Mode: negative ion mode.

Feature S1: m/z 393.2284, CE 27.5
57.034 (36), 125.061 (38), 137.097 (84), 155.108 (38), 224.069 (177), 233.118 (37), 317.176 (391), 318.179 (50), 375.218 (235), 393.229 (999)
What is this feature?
Likely formula C22H34O6 ([M-H]-, ion C22H33O6-). Confidence 0.98.
Peaks: m/z 57.034 C3H5O- | m/z 125.061 C7H9O2- | m/z 137.097 C9H13O- | m/z 155.108 C9H15O2- | m/z 224.069 C11H12O5-• | m/z 233.118 C14H17O3- (loss of C8H16O3) | m/z 317.176 C19H25O4- (loss of C3H8O2) | m/z 375.218 C22H31O5- (loss of H2O) | m/z 393.229 C22H33O6- precursor

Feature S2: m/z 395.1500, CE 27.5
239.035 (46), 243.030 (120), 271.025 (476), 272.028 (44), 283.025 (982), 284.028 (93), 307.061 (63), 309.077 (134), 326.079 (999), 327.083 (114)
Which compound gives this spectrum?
Likely formula C23H24O6 ([M-H]-, ion C23H23O6-). Likely class: Benzopyrans. Confidence 0.99.
Peaks: m/z 243.030 C13H7O5- (loss of C10H16O) | m/z 307.061 C18H11O5- (loss of C5H12O) | m/z 309.077 C18H13O5- (loss of C5H10O) | m/z 326.079 C18H14O6-•

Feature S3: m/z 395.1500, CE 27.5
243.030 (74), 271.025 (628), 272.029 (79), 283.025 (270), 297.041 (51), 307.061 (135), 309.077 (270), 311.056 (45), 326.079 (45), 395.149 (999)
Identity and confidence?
Likely formula C23H24O6 ([M-H]-, ion C23H23O6-). Likely class: Benzopyrans. Confidence 0.99.
Peaks: m/z 243.030 C13H7O5- (loss of C10H16O) | m/z 297.041 C16H9O6- (loss of C7H14) | m/z 307.061 C18H11O5- (loss of C5H12O) | m/z 309.077 C18H13O5- (loss of C5H10O) | m/z 311.056 C17H11O6- (loss of C6H12) | m/z 395.149 C23H23O6- precursor

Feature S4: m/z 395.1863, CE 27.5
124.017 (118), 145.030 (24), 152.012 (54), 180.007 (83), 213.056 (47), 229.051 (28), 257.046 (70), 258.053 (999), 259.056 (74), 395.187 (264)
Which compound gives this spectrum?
Likely formula C24H28O5 ([M-H]-, ion C24H27O5-). Confidence 0.99.
Peaks: m/z 124.017 C6H4O3-• | m/z 213.056 C13H9O3- (loss of C11H18O2) | m/z 257.046 C14H9O5- (loss of C10H18) | m/z 258.053 C14H10O5-• | m/z 395.187 C24H27O5- precursor

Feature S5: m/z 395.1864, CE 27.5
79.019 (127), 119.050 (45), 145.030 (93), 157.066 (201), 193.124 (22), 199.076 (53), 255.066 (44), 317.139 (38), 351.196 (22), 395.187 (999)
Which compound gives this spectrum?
Likely formula C24H28O5 ([M-H]-, ion C24H27O5-). Confidence 0.99.
Peaks: m/z 79.019 C5H3O- | m/z 119.050 C8H7O- | m/z 145.030 C9H5O2- | m/z 157.066 C11H9O- | m/z 193.124 C12H17O2- | m/z 199.076 C13H11O2- (loss of C11H16O3) | m/z 255.066 C15H11O4- (loss of C9H16O) | m/z 317.139 C18H21O5- (loss of C6H6) | m/z 351.196 C23H27O3- (loss of CO2) | m/z 395.187 C24H27O5- precursor

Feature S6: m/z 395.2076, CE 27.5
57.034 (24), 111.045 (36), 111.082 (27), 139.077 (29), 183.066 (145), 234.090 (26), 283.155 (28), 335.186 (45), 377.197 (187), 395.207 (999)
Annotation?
Ion formula C21H31O7-; adduct and structure open. Confidence 1.00.
Peaks: m/z 57.034 C3H5O- | m/z 111.045 C6H7O2- | m/z 111.082 C7H11O- | m/z 139.077 C8H11O2- | m/z 183.066 C9H11O4- | m/z 234.090 C13H14O4-• | m/z 283.155 C15H23O5- (loss of C6H8O2) | m/z 335.186 C19H27O5- (loss of C2H4O2) | m/z 377.197 C21H29O6- (loss of H2O) | m/z 395.207 C21H31O7- precursor

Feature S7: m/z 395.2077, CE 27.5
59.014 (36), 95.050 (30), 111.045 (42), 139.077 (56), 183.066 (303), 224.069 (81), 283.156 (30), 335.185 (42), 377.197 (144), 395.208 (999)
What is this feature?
Ion formula C21H31O7-; adduct and structure open. Confidence 1.00.
Peaks: m/z 59.014 C2H3O2- | m/z 95.050 C6H7O- | m/z 111.045 C6H7O2- | m/z 139.077 C8H11O2- | m/z 183.066 C9H11O4- | m/z 224.069 C11H12O5-• | m/z 283.156 C15H23O5- (loss of C6H8O2) | m/z 335.185 C19H27O5- (loss of C2H4O2) | m/z 377.197 C21H29O6- (loss of H2O) | m/z 395.208 C21H31O7- precursor

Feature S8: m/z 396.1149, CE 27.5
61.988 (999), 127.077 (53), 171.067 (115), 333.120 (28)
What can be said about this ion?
The ion is best explained as C14H22NO12-.
Peaks: m/z 127.077 C7H11O2- | m/z 171.067 C8H11O4-

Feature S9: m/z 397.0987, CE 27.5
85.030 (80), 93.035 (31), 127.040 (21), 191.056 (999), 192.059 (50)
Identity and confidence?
Level 4: C14H21O13-.
Peaks: m/z 85.030 C4H5O2- | m/z 191.056 C7H11O6-

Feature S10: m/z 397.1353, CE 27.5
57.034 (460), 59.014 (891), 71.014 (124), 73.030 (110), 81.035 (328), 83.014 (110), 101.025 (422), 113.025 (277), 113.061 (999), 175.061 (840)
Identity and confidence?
Tentative composition C15H25O12-. Confidence 0.87.
Peaks: m/z 57.034 C3H5O- | m/z 59.014 C2H3O2- | m/z 71.014 C3H3O2- | m/z 73.030 C3H5O2- | m/z 81.035 C5H5O- | m/z 83.014 C4H3O2- | m/z 101.025 C4H5O3- | m/z 113.025 C5H5O3- | m/z 113.061 C6H9O2- | m/z 175.061 C7H11O5-

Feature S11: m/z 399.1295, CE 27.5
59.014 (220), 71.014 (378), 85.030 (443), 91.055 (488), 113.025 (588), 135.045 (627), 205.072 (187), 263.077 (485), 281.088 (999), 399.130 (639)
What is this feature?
Ion formula C18H23O10-; adduct and structure open. Confidence 0.97.
Peaks: m/z 59.014 C2H3O2- | m/z 71.014 C3H3O2- | m/z 85.030 C4H5O2- | m/z 91.055 C7H7- | m/z 113.025 C5H5O3- | m/z 135.045 C8H7O2- | m/z 205.072 C8H13O6- (loss of C10H10O4) | m/z 263.077 C10H15O8- (loss of C8H8O2) | m/z 281.088 C10H17O9- (loss of C8H6O) | m/z 399.130 C18H23O10- precursor

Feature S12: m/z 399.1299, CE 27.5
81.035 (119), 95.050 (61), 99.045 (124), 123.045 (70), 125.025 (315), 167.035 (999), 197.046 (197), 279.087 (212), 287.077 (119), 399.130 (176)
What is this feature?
Likely formula C18H24O10 ([M-H]-, ion C18H23O10-). Likely class: Organooxygen compounds. Confidence 0.98.
Peaks: m/z 81.035 C5H5O- | m/z 95.050 C6H7O- | m/z 99.045 C5H7O2- | m/z 123.045 C7H7O2- | m/z 125.025 C6H5O3- | m/z 167.035 C8H7O4- | m/z 197.046 C9H9O5- | m/z 279.087 C14H15O6- (loss of C4H8O4) | m/z 287.077 C12H15O8- (loss of C6H8O2) | m/z 399.130 C18H23O10- precursor

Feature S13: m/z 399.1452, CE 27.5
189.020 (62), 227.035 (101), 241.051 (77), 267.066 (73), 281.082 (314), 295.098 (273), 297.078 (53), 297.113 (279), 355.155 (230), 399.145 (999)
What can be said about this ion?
Likely formula C22H24O7 ([M-H]-, ion C22H23O7-). Confidence 0.96.
Peaks: m/z 227.035 C13H7O4- (loss of C9H16O3) | m/z 241.051 C14H9O4- (loss of C8H14O3) | m/z 267.066 C16H11O4- (loss of C6H12O3) | m/z 281.082 C17H13O4- (loss of C5H10O3) | m/z 295.098 C18H15O4- (loss of C4H8O3) | m/z 297.078 C17H13O5- (loss of C5H10O2) | m/z 297.113 C18H17O4- (loss of C4H6O3) | m/z 355.155 C21H23O5- (loss of CO2) | m/z 399.145 C22H23O7- precursor

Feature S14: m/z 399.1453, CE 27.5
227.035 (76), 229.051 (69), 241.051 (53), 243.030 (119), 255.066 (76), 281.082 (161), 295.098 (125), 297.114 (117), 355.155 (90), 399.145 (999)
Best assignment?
Likely formula C22H24O7 ([M-H]-, ion C22H23O7-). Confidence 0.94.
Peaks: m/z 227.035 C13H7O4- (loss of C9H16O3) | m/z 229.051 C13H9O4- (loss of C9H14O3) | m/z 241.051 C14H9O4- (loss of C8H14O3) | m/z 243.030 C13H7O5- (loss of C9H16O2) | m/z 255.066 C15H11O4- (loss of C7H12O3) | m/z 281.082 C17H13O4- (loss of C5H10O3) | m/z 295.098 C18H15O4- (loss of C4H8O3) | m/z 297.114 C18H17O4- (loss of C4H6O3) | m/z 355.155 C21H23O5- (loss of CO2) | m/z 399.145 C22H23O7- precursor

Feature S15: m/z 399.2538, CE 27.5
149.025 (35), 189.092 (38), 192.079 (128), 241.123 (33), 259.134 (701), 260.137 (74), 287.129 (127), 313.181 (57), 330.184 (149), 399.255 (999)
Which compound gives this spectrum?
Likely formula C25H36O4 ([M-H]-, ion C25H35O4-). Confidence 0.99.
Peaks: m/z 149.025 C8H5O3- | m/z 189.092 C12H13O2- | m/z 192.079 C11H12O3-• | m/z 241.123 C16H17O2- (loss of C9H18O2) | m/z 259.134 C16H19O3- (loss of C9H16O) | m/z 287.129 C17H19O4- (loss of C8H16) | m/z 313.181 C20H25O3- (loss of C5H10O) | m/z 330.184 C20H26O4-• | m/z 399.255 C25H35O4- precursor
Structure candidates for C25H36O4 [M-H]-, most likely first: 0.16 CC(C)=CCC12CC3C(CC(C(C)C)C3(C)C)(C(=O)C(C(=O)C(C)C)=C1O)C2=O | 0.15 CC(C)=CCC1(CC=C(C)C)C(=O)C(C(=O)C(C)C)=C(O)C2=C1OC(C)(C)CC2 | 0.03 C=C(C)C1CCC(C)(O)C1CC1=C(O)C(C(=O)C(C)C)=CC(CC=C(C)C)C1=O (in silico) | 0.66 not listed

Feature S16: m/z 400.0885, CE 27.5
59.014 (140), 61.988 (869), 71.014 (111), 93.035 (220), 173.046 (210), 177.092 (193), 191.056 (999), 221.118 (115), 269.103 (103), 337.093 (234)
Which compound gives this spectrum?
Formula only (level 4): ion C16H18NO11-; adduct uncertain.
Peaks: m/z 59.014 C2H3O2- | m/z 71.014 C3H3O2- | m/z 93.035 C6H5O- | m/z 173.046 C7H9O5- | m/z 177.092 C11H13O2- | m/z 191.056 C7H11O6- | m/z 221.118 C13H17O3- (loss of C3HNO8) | m/z 269.103 C13H17O6- (loss of C3HNO5)

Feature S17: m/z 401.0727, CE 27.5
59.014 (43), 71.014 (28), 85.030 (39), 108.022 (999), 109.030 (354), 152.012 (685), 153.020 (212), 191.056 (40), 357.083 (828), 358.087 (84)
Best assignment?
Likely formula C16H18O12 ([M-H]-, ion C16H17O12-). Confidence 0.99.
Peaks: m/z 59.014 C2H3O2- | m/z 108.022 C6H4O2-• | m/z 109.030 C6H5O2- | m/z 152.012 C7H4O4-• | m/z 153.020 C7H5O4- | m/z 191.056 C7H11O6- | m/z 357.083 C15H17O10- (loss of CO2)
Structure candidates for C16H18O12 [M-H]-, most likely first: 0.11 O=C(O)CC(=O)OCC1OC(Oc2ccc(O)c(C(=O)O)c2)C(O)C(O)C1O (in silico) | 0.03 O=C(O)CC(=O)OCC1OC(Oc2ccc(O)cc2C(=O)O)C(O)C(O)C1O (in silico) | 0.86 not listed

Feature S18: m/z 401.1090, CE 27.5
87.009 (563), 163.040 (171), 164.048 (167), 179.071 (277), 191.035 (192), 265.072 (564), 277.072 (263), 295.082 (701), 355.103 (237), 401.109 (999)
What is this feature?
Ion formula C17H21O11-; adduct and structure open. Confidence 0.98.
Peaks: m/z 87.009 C3H3O3- | m/z 163.040 C9H7O3- | m/z 164.048 C9H8O3-• | m/z 179.071 C10H11O3- | m/z 191.035 C10H7O4- | m/z 265.072 C13H13O6- (loss of C4H8O5) | m/z 277.072 C14H13O6- (loss of C3H8O5) | m/z 295.082 C14H15O7- (loss of C3H6O4) | m/z 355.103 C16H19O9- (loss of CH2O2) | m/z 401.109 C17H21O11- precursor

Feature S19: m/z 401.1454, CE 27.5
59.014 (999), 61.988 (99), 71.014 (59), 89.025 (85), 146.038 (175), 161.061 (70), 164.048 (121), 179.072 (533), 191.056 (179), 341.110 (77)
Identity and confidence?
Ion formula C18H25O10-; adduct and structure open. Likely class: Organooxygen compounds. Confidence 1.00.
Peaks: m/z 59.014 C2H3O2- | m/z 71.014 C3H3O2- | m/z 89.025 C3H5O3- | m/z 146.038 C9H6O2-• | m/z 161.061 C10H9O2- | m/z 164.048 C9H8O3-• | m/z 179.072 C10H11O3- | m/z 191.056 C7H11O6-

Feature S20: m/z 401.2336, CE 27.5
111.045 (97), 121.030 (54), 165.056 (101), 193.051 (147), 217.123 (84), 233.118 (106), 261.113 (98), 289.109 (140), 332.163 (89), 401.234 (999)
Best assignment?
Likely formula C24H34O5 ([M-H]-, ion C24H33O5-). Confidence 0.99.
Peaks: m/z 111.045 C6H7O2- | m/z 121.030 C7H5O2- | m/z 165.056 C9H9O3- | m/z 193.051 C10H9O4- | m/z 217.123 C14H17O2- (loss of C10H16O3) | m/z 233.118 C14H17O3- (loss of C10H16O2) | m/z 261.113 C15H17O4- (loss of C9H16O) | m/z 289.109 C16H17O5- (loss of C8H16) | m/z 332.163 C19H24O5-• | m/z 401.234 C24H33O5- precursor
Structure candidates for C24H34O5 [M-H]-, most likely first: 0.08 CC(C)=CCC1(CC=C(C)C)C(=O)C(C(=O)C(C)C)=C(O)C(C(=O)C(C)C)=C1O | 0.04 CCC(=O)C1=C(O)C(CC=C(C)C)=C2OC(C(C)(C)O)CC2(CC=C(C)C)C1=O (in silico) | 0.88 not listed

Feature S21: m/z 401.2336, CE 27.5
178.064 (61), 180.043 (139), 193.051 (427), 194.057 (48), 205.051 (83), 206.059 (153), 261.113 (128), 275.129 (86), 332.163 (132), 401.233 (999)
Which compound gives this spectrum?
Likely formula C24H34O5 ([M-H]-, ion C24H33O5-). Confidence 0.96.
Peaks: m/z 178.064 C10H10O3-• | m/z 180.043 C9H8O4-• | m/z 193.051 C10H9O4- | m/z 205.051 C11H9O4- (loss of C13H24O) | m/z 206.059 C11H10O4-• | m/z 261.113 C15H17O4- (loss of C9H16O) | m/z 275.129 C16H19O4- (loss of C8H14O) | m/z 332.163 C19H24O5-• | m/z 401.233 C24H33O5- precursor

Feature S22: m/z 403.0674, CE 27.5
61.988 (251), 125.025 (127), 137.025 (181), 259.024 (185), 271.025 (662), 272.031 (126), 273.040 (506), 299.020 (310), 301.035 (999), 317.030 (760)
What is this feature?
Ion formula C19H15O10-; adduct and structure open. Likely class: Benzopyrans. Confidence 0.99.
Peaks: m/z 125.025 C6H5O3- | m/z 137.025 C7H5O3- | m/z 259.024 C13H7O6- (loss of C6H8O4) | m/z 273.040 C14H9O6- (loss of C5H6O4) | m/z 301.035 C15H9O7- (loss of C4H6O3) | m/z 317.030 C15H9O8- (loss of C4H6O2)

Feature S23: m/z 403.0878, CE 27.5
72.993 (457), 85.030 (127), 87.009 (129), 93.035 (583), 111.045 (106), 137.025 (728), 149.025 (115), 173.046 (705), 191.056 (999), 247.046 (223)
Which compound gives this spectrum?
Likely formula C16H20O12 ([M-H]-, ion C16H19O12-). Likely class: Organooxygen compounds. Confidence 0.99.
Peaks: m/z 72.993 C2HO3- | m/z 85.030 C4H5O2- | m/z 87.009 C3H3O3- | m/z 93.035 C6H5O- | m/z 111.045 C6H7O2- | m/z 137.025 C7H5O3- | m/z 149.025 C8H5O3- | m/z 173.046 C7H9O5- | m/z 191.056 C7H11O6- | m/z 247.046 C9H11O8- (loss of C7H8O4)

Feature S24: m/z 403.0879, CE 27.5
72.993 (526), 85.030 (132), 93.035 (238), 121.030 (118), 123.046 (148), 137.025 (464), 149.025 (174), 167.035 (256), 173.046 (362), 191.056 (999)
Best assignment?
Likely formula C16H20O12 ([M-H]-, ion C16H19O12-). Likely class: Organooxygen compounds. Confidence 0.99.
Peaks: m/z 72.993 C2HO3- | m/z 85.030 C4H5O2- | m/z 93.035 C6H5O- | m/z 121.030 C7H5O2- | m/z 123.046 C7H7O2- | m/z 137.025 C7H5O3- | m/z 149.025 C8H5O3- | m/z 167.035 C8H7O4- | m/z 173.046 C7H9O5- | m/z 191.056 C7H11O6-

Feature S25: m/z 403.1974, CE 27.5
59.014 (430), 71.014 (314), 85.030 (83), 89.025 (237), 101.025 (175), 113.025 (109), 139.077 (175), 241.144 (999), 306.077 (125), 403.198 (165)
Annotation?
Likely formula C19H32O9 ([M-H]-, ion C19H31O9-). Confidence 0.98.
Peaks: m/z 59.014 C2H3O2- | m/z 71.014 C3H3O2- | m/z 85.030 C4H5O2- | m/z 89.025 C3H5O3- | m/z 101.025 C4H5O3- | m/z 113.025 C5H5O3- | m/z 139.077 C8H11O2- | m/z 241.144 C13H21O4- (loss of C6H10O5) | m/z 403.198 C19H31O9- precursor

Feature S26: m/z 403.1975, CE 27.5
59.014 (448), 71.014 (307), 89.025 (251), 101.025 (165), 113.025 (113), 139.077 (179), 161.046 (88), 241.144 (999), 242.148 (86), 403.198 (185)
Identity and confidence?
Likely formula C19H32O9 ([M-H]-, ion C19H31O9-). Confidence 0.99.
Peaks: m/z 59.014 C2H3O2- | m/z 71.014 C3H3O2- | m/z 89.025 C3H5O3- | m/z 101.025 C4H5O3- | m/z 113.025 C5H5O3- | m/z 139.077 C8H11O2- | m/z 161.046 C6H9O5- | m/z 241.144 C13H21O4- (loss of C6H10O5) | m/z 403.198 C19H31O9- precursor

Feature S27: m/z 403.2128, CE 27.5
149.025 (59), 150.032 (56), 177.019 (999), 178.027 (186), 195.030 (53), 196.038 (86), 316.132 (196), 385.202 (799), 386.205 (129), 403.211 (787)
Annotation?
Ion formula C23H31O6-; adduct and structure open. Confidence 1.00.
Peaks: m/z 149.025 C8H5O3- | m/z 177.019 C9H5O4- | m/z 178.027 C9H6O4-• | m/z 195.030 C9H7O5- | m/z 316.132 C18H20O5-• | m/z 385.202 C23H29O5- (loss of H2O) | m/z 403.211 C23H31O6- precursor

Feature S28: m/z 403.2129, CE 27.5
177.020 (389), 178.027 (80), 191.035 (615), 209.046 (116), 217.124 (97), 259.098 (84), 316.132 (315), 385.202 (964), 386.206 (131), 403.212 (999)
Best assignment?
Ion formula C23H31O6-; adduct and structure open. Confidence 1.00.
Peaks: m/z 177.020 C9H5O4- | m/z 191.035 C10H7O4- | m/z 209.046 C10H9O5- (loss of C13H22O) | m/z 217.124 C14H17O2- (loss of C9H14O4) | m/z 259.098 C15H15O4- (loss of C8H16O2) | m/z 316.132 C18H20O5-• | m/z 385.202 C23H29O5- (loss of H2O) | m/z 403.212 C23H31O6- precursor

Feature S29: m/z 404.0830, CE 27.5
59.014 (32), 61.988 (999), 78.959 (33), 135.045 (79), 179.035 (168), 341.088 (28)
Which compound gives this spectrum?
The ion is best explained as C15H18NO12-.
Peaks: m/z 135.045 C8H7O2- | m/z 179.035 C9H7O4-

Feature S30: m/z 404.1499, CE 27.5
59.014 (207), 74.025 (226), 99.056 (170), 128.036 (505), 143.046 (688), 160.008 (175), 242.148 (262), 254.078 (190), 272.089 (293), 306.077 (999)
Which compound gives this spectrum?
Likely formula C16H27N3O7S ([M-H]-, ion C16H26N3O7S-). Likely class: Carboxylic acids and derivatives. Confidence 0.97.
Peaks: m/z 59.014 C2H3O2- | m/z 74.025 C2H4NO2- | m/z 99.056 C4H7N2O- | m/z 128.036 C5H6NO3- | m/z 143.046 C5H7N2O3- | m/z 160.008 C5H6NO3S- | m/z 254.078 C10H12N3O5- (loss of C6H14O2S) | m/z 272.089 C10H14N3O6- (loss of C6H12OS) | m/z 306.077 C10H16N3O6S- (loss of C6H10O)
Structure candidates for C16H27N3O7S [M-H]-, most likely first: 0.20 CCCC(CC=O)SCC(NC(=O)CCC(N)C(=O)O)C(=O)NCC(=O)O | 0.80 not listed

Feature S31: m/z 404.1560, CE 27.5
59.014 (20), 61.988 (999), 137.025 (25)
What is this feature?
Tentative composition C17H26NO10-. Confidence 0.81.

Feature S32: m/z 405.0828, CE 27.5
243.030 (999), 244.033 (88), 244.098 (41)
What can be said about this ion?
Likely formula C19H18O10 ([M-H]-, ion C19H17O10-). Confidence 0.99.
Peaks: m/z 243.030 C13H7O5- (loss of C6H10O5)
Structure candidates for C19H18O10 [M-H]-, most likely first: 0.13 O=c1c2ccc(OC3OC(CO)C(O)C(O)C3O)c(O)c2oc2cccc(O)c12 | 0.87 not listed

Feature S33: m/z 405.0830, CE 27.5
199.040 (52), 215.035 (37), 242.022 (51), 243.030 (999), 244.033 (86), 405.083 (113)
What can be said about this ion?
Likely formula C19H18O10 ([M-H]-, ion C19H17O10-). Confidence 0.99.
Peaks: m/z 199.040 C12H7O3- | m/z 243.030 C13H7O5- (loss of C6H10O5) | m/z 405.083 C19H17O10- precursor

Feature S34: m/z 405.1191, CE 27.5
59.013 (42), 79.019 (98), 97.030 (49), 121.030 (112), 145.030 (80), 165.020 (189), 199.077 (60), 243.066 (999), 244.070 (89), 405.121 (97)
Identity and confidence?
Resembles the [M-H]- spectrum of garcimangosone D (O=C(c1ccccc1)c1c(O)cc(O)cc1OC1OC(CO)C(O)C(O)C1O, m/z 391.1035); the precursor differs by +CH2. Formula C20H22O9, [M-H]-. Reads as one more CH2 (methylated form or homolog).
Peaks: m/z 59.013 C2H3O2- | m/z 79.019 C5H3O- | m/z 97.030 C5H5O2- | m/z 121.030 C7H5O2- | m/z 145.030 C9H5O2- | m/z 165.020 C8H5O4- | m/z 199.077 C13H11O2- | m/z 243.066 C14H11O4- (loss of C6H10O5) | m/z 405.121 C20H21O9- precursor

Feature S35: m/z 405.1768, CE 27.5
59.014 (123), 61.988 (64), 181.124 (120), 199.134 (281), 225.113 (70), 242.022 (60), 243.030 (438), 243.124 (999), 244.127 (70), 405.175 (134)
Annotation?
Likely formula C18H30O10 ([M-H]-, ion C18H29O10-). Likely class: Fatty Acyls. Confidence 0.94.
Peaks: m/z 59.014 C2H3O2- | m/z 181.124 C11H17O2- | m/z 199.134 C11H19O3- | m/z 225.113 C12H17O4- (loss of C6H12O6) | m/z 243.124 C12H19O5- (loss of C6H10O5) | m/z 405.175 C18H29O10- precursor

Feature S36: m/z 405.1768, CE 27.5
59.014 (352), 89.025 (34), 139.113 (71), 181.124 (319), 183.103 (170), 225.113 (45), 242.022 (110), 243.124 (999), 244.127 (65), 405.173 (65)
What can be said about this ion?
Likely formula C18H30O10 ([M-H]-, ion C18H29O10-). Confidence 0.96.
Peaks: m/z 59.014 C2H3O2- | m/z 139.113 C9H15O- | m/z 181.124 C11H17O2- | m/z 183.103 C10H15O3- | m/z 225.113 C12H17O4- (loss of C6H12O6) | m/z 243.124 C12H19O5- (loss of C6H10O5) | m/z 405.173 C18H29O10- precursor

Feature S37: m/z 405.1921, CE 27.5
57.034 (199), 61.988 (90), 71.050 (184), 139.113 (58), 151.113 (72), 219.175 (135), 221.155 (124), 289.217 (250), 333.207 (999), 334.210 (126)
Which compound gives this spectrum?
Likely formula C22H30O7 ([M-H]-, ion C22H29O7-). Confidence 0.99.
Peaks: m/z 57.034 C3H5O- | m/z 71.050 C4H7O- | m/z 139.113 C9H15O- | m/z 151.113 C10H15O- | m/z 219.175 C15H23O- (loss of C7H6O6) | m/z 221.155 C14H21O2- (loss of C8H8O5) | m/z 289.217 C19H29O2- (loss of C3O5) | m/z 333.207 C20H29O4- (loss of C2O3)

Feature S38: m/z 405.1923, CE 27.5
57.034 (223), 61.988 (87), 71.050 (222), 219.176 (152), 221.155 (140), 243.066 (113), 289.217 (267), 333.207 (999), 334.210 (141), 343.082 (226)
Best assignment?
Likely formula C22H30O7 ([M-H]-, ion C22H29O7-). Confidence 0.99.
Peaks: m/z 57.034 C3H5O- | m/z 71.050 C4H7O- | m/z 219.176 C15H23O- (loss of C7H6O6) | m/z 221.155 C14H21O2- (loss of C8H8O5) | m/z 243.066 C14H11O4- (loss of C8H18O3) | m/z 289.217 C19H29O2- (loss of C3O5) | m/z 333.207 C20H29O4- (loss of C2O3)

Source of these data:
Organism listed for the study: Hypericum longistylum
Mass spectrometer: Q Exactive
Title: Reference metabolome of Hypericum longistylum, several tissues, redundant spectra removed
